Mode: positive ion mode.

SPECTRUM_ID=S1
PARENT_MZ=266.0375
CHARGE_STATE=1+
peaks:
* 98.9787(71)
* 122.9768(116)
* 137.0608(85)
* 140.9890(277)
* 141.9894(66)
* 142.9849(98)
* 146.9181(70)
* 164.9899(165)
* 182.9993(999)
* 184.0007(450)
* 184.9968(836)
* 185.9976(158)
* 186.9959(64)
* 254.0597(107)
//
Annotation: Not annotated. Observed at 61 s.

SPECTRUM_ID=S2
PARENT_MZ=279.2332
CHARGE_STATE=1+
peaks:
* 77.0386(233) "C6H5+"
* 79.0539(547) "C6H7+"
* 81.0697(890) "C6H9+"
* 91.0541(916) "C7H7+"
* 93.0698(810) "C7H9+"
* 95.0856(999) "C7H11+"
* 105.0702(613) "C8H9+"
* 107.0854(401) "C8H11+"
* 109.1012(551) "C8H13+"
* 119.0855(333) "C9H11+"
* 121.1019(513) "C9H13+"
* 133.1026(404) "C10H13+"
* 147.1169(262) "C11H15+"
* 198.9769(211)
//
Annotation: Composition C18H31O2+; not identified further. (p = 1.00). Observed at 97 s.

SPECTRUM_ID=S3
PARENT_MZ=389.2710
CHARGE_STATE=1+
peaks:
* 105.0709(329) "C8H9+"
* 119.0861(318) "C9H11+"
* 133.1023(356) "C10H13+"
* 145.1015(487) "C11H13+"
* 159.1173(747) "C12H15+"
* 161.1333(454) "C12H17+"
* 173.1337(338) "C13H17+"
* 185.1330(338) "C14H17+"
* 199.1492(371) "C15H19+"
* 213.1646(370) "C16H21+"
* 215.1807(318) "C16H23+"
* 353.2498(435) "C24H33O2+"
* 355.2649(999)
* 356.2697(383)
//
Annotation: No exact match. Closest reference: 12-Ketolithocholic acid, CC(CCC(=O)O)C1CCC2C3CCC4CC(O)CCC4(C)C3CC(=O)C12C ([M+H-H2O]+ 373.2737), shifted by +15.9949 (+O). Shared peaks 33, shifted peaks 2. Ion formula C24H37O4+. Most simply an extra oxygen (hydroxylated or oxidized form), position undetermined. The formula is firmer than the structure. Observed at 97 s.

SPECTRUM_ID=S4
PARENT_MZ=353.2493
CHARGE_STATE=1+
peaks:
* 105.0703(721) "C8H9+"
* 119.0861(719) "C9H11+"
* 121.1015(521) "C9H13+"
* 131.0864(587) "C10H11+"
* 133.1021(767) "C10H13+"
* 135.1177(646) "C10H15+"
* 145.1019(999) "C11H13+"
* 147.1170(978) "C11H15+"
* 157.1013(559) "C12H13+"
* 159.1170(768) "C12H15+"
* 161.1330(969) "C12H17+"
* 173.1339(532) "C13H17+"
* 199.1493(780) "C15H19+"
* 213.1644(669) "C16H21+"
//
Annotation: Composition C24H33O2+; not identified further. This ion alone may not settle the call. (p = 0.98) Co-elutes with S3, which gives this ion as a fragment: possibly formed in the source. Observed at 98 s.

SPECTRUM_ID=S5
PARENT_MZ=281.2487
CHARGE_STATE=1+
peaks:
* 79.0538(438) "C6H7+"
* 81.0698(617) "C6H9+"
* 91.0543(999) "C7H7+"
* 93.0694(399) "C7H9+"
* 95.0856(519) "C7H11+"
* 98.9763(209)
* 105.0705(725) "C8H9+"
* 107.0863(320) "C8H11+"
* 109.1025(415) "C8H13+"
* 119.0854(388) "C9H11+"
* 121.1021(348) "C9H13+"
* 133.1024(263) "C10H13+"
* 135.1169(288) "C10H15+"
* 198.9793(170)
//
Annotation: Composition C18H33O2+; not identified further. (p = 1.00). Observed at 98 s.

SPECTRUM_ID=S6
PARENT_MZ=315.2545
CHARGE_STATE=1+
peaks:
* 79.0536(452) "C6H7+"
* 81.0692(683) "C6H9+"
* 91.0548(999) "C7H7+"
* 93.0698(873) "C7H9+"
* 95.0856(765) "C7H11+"
* 105.0701(690) "C8H9+"
* 107.0861(662) "C8H11+"
* 109.1010(762) "C8H13+"
* 121.1018(909) "C9H13+"
* 133.1017(626) "C10H13+"
* 135.1175(574) "C10H15+"
* 147.1166(401) "C11H15+"
* 149.1326(443) "C11H17+"
* 261.2227(497) "C18H29O+"
//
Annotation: Ion C18H35O4+, likely [M+H]+ of C18H34O4; structure open. (p = 0.81). Observed at 99 s.
Structure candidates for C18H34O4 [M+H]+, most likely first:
  18-hydroxy-(9,10)-epoxy-octadecanoate, O=C(O)CCCCCCCC1OC1CCCCCCCCO 11%
  none of these 89%

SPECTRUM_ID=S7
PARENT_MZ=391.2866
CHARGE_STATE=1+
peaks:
* 133.1018(228) "C10H13+"
* 145.1013(541) "C11H13+"
* 147.1178(359) "C11H15+"
* 159.1166(470) "C12H15+"
* 161.1320(230) "C12H17+"
* 199.1483(187) "C15H19+"
* 201.1633(180) "C15H21+"
* 213.1648(276) "C16H21+"
* 309.2605(490) "C23H33+"
* 310.2640(226)
* 337.2552(329) "C24H33O+"
* 353.2025(436)
* 355.2656(999) "C24H35O2+"
* 356.2678(203)
//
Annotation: Level 3: C24H38O4 | [M+H]+ | 12-Ketolithocholic acid or isomer | CC(CCC(=O)O)C1CCC2C3CCC4CC(O)CCC4(C)C3CC(=O)C12C. Observed at 99 s.

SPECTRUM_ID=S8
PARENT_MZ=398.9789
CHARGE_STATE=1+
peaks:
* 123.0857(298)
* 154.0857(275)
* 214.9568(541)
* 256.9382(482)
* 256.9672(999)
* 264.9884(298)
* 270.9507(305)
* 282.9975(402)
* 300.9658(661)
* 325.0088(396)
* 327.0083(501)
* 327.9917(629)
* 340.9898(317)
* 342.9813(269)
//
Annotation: No annotation. Observed at 109 s.

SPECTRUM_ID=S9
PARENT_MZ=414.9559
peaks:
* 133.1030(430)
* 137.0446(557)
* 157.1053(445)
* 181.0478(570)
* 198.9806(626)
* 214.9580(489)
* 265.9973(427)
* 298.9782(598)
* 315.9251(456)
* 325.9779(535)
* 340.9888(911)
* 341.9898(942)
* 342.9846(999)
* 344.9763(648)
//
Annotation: No confident match or formula. Observed at 116 s.

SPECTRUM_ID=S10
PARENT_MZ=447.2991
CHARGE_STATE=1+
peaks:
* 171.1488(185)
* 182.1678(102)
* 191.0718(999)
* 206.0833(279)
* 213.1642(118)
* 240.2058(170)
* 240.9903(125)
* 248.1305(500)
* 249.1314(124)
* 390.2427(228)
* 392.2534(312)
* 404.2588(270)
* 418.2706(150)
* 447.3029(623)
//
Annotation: Unassigned. Observed at 118 s.

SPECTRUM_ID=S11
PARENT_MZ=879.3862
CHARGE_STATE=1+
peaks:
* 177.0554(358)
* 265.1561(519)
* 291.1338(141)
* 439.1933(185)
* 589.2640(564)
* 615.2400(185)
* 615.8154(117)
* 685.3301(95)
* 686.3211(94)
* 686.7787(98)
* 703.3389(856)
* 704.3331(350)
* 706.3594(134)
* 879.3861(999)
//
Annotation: Not annotated. Observed at 124 s.

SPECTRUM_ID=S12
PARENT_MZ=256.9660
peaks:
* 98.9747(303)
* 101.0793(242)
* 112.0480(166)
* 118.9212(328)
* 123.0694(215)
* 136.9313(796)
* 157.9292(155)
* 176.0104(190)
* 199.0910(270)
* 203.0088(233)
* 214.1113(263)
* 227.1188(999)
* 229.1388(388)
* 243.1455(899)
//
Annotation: Unknown. Observed at 125 s.

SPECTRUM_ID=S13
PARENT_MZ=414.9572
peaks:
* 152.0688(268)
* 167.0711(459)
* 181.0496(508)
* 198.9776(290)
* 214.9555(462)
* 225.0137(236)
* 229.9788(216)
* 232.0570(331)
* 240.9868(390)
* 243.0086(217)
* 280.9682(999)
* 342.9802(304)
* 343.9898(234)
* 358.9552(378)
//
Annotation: No confident match or formula. Observed at 125 s.

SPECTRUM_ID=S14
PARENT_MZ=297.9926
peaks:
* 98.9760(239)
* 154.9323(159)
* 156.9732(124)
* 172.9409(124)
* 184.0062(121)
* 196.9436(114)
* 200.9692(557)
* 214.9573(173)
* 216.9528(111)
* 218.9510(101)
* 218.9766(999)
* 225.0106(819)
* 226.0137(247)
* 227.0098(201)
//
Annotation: No annotation. Observed at 143 s.

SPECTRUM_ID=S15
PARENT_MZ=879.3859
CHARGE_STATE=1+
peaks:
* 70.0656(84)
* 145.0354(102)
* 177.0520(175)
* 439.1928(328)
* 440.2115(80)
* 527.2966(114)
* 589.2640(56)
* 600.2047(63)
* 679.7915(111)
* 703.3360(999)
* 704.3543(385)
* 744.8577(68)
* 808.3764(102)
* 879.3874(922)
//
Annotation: Unknown. Observed at 147 s.

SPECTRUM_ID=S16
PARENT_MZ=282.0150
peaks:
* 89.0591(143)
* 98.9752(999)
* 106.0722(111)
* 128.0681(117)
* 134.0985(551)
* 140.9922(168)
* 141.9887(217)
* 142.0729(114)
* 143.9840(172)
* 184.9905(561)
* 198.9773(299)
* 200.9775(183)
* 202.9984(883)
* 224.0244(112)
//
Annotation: No annotation. Observed at 148 s.

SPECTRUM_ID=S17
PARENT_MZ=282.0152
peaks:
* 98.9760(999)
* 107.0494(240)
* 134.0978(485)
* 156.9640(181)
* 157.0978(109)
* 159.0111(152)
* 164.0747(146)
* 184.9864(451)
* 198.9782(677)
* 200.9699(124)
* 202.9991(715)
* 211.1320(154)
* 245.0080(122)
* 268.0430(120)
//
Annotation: No confident match or formula. Observed at 151 s.

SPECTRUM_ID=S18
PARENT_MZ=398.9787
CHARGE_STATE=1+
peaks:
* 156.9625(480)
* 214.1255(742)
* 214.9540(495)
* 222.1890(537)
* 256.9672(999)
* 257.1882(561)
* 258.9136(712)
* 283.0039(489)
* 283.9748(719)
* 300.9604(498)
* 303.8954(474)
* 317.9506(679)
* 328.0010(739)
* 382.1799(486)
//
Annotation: No annotation. Observed at 155 s.

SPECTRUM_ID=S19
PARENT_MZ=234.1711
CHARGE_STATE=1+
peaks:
* 72.0441(363) "C3H6NO+"
* 113.9512(23)
* 116.0708(999) "C5H10NO2+"
* 117.0737(61)
* 145.0110(19)
//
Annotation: Ion C11H24NO4+, likely [M+H]+ of C11H23NO4; structure open. (p = 0.98). Observed at 172 s.
Structure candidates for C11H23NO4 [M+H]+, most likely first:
  CCCCOCCOCCOC(=O)N(C)C (in silico) 17%
  none of these 83%

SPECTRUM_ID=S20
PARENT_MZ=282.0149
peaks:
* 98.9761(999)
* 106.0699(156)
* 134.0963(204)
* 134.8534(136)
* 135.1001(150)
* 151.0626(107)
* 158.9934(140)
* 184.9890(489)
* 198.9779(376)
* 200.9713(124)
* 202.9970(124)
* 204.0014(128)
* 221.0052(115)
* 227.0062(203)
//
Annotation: Unknown. Observed at 179 s.

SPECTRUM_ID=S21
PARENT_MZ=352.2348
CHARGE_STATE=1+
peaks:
* 83.0484(69) "C5H7O+"
* 89.0594(68) "C4H9O2+"
* 111.0449(164) "C6H7O2+"
* 127.0770(51)
* 155.0706(999) "C8H11O3+"
* 156.0738(94)
* 157.0861(38)
* 163.1332(57) "C8H19O3+"
* 173.0811(577) "C8H13O4+"
* 174.0853(49)
* 199.0968(45)
* 217.1091(168)
* 261.1350(69)
* 317.1974(56) "C16H29O6+"
//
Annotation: Ion C16H34NO7+, likely [M+NH4]+ of C16H30O7; structure open. (p = 0.97). Observed at 182 s.
Structure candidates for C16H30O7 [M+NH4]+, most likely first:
  6-[2-[2-(2-butoxyethoxy)ethoxy]ethoxy]-6-oxohexanoic acid, CCCCOCCOCCOCCOC(=O)CCCCC(=O)O 25%
  CCCCOCCOCCOC(=O)CCCCC(=O)OCCO (in silico) 14%
  none of these 61%

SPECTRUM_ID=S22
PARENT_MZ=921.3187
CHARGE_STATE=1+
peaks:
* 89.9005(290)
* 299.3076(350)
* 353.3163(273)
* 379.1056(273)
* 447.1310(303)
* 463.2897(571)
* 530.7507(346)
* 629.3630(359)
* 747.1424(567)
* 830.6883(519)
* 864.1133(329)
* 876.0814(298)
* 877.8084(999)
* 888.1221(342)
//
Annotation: Unassigned. Observed at 191 s.

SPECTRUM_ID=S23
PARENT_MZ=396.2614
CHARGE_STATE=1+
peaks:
* 89.0596(101) "C4H9O2+"
* 107.0708(46) "C4H11O3+"
* 111.0445(225) "C6H7O2+"
* 145.1219(40) "C8H17O2+"
* 155.0706(999) "C8H11O3+"
* 156.0742(91)
* 157.0863(40)
* 163.1334(112) "C8H19O3+"
* 173.0814(553) "C8H13O4+"
* 174.0842(50)
* 199.0979(49) "C10H15O4+"
* 217.1080(598) "C10H17O5+"
* 218.1119(88)
* 261.1336(128)
//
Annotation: Ion C18H38NO8+, likely [M+NH4]+ of C18H34O8; structure open. (p = 0.97). Observed at 197 s.
Structure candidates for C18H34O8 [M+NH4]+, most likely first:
  CCCCOCCOCCOC(=O)CCCCC(=O)OCCOCCO (in silico) 19%
  none of these 81%

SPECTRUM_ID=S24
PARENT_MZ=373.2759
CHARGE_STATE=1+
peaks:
* 105.0689(221)
* 131.0868(242) "C10H11+"
* 133.1014(176) "C10H13+"
* 145.1012(425) "C11H13+"
* 147.1174(262) "C11H15+"
* 157.1031(182)
* 159.1187(197)
* 199.1510(236)
* 227.1813(217) "C17H23+"
* 245.1538(240) "C16H21O2+"
* 254.2047(206) "C19H26+•"
* 256.9632(300)
* 355.2648(999) "C24H35O2+"
* 356.2675(292)
//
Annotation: Composition C24H37O3+; not identified further. Class: Steroids and steroid derivatives. (p = 0.99). Observed at 213 s.

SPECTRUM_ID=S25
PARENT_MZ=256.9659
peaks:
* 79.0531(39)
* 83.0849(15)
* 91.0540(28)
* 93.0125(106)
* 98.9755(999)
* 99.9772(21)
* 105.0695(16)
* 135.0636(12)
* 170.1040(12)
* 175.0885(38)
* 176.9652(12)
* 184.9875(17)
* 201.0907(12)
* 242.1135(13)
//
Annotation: Unknown. Observed at 229 s.

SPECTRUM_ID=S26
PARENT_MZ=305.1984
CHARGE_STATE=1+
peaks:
* 73.0645(69) "C4H9O+"
* 83.0493(349) "C5H7O+"
* 89.0601(66) "C4H9O2+"
* 97.0650(50) "C6H9O+"
* 111.0445(664) "C6H7O2+"
* 112.0471(61)
* 113.0616(55)
* 115.0753(338) "C6H11O2+"
* 127.0756(139) "C7H11O2+"
* 137.0598(61) "C8H9O2+"
* 155.0704(999) "C8H11O3+"
* 156.0744(88)
* 187.0977(393) "C9H15O4+"
* 188.0995(62)
//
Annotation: Ion C15H29O6+, likely [M+H]+ of C15H28O6; structure open. (p = 0.93). Observed at 235 s.

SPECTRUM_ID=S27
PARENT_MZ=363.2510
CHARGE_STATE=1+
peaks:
* 89.0601(170) "C4H9O2+"
* 105.0648(77)
* 109.0648(61) "C7H9O+"
* 111.0455(210) "C6H7O2+"
* 127.0753(146) "C7H11O2+"
* 147.0815(61) "C10H11O+"
* 149.0979(61)
* 155.0715(999) "C8H11O3+"
* 169.0878(82)
* 173.0803(108) "C8H13O4+"
* 177.1250(82) "C7H17N2O3+"
* 218.1127(66)
* 241.9880(78)
* 304.2320(82)
//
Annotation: Composition C17H35N2O6+; not identified further. This ion alone may not settle the call. (p = 0.91). Observed at 236 s.

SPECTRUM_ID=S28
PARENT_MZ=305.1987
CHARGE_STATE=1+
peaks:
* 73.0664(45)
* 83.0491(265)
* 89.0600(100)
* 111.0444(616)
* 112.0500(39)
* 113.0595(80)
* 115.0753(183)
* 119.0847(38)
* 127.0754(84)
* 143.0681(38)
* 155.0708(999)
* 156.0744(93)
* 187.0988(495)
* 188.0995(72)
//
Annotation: Unassigned. Observed at 239 s.

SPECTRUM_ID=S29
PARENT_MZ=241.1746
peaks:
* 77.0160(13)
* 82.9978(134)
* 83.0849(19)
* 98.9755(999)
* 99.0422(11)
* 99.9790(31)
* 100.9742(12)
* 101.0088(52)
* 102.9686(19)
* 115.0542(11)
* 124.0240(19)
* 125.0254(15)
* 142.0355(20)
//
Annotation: No confident match or formula. Observed at 261 s.

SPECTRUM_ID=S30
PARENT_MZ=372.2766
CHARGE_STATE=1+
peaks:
* 100.0757(214) "C5H10NO+"
* 110.0613(86) "C6H8NO+"
* 111.0439(363) "C6H7O2+"
* 112.0482(35)
* 128.0709(284) "C6H10NO2+"
* 129.0738(31)
* 155.0708(43) "C8H11O3+"
* 156.0756(27)
* 164.1422(31)
* 169.1055(33)
* 182.1544(607) "C11H20NO+"
* 183.1592(97)
* 210.1499(999) "C12H20NO2+"
* 211.1542(162)
//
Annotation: Ion C20H38NO5+, likely [M+H]+ of C20H37NO5; structure open. (p = 0.95). Observed at 265 s.
Structure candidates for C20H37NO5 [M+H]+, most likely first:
  CCCCOCCOCCOC(=O)CCCCC(=O)NC1CCCCC1 (in silico) 19%
  none of these 81%
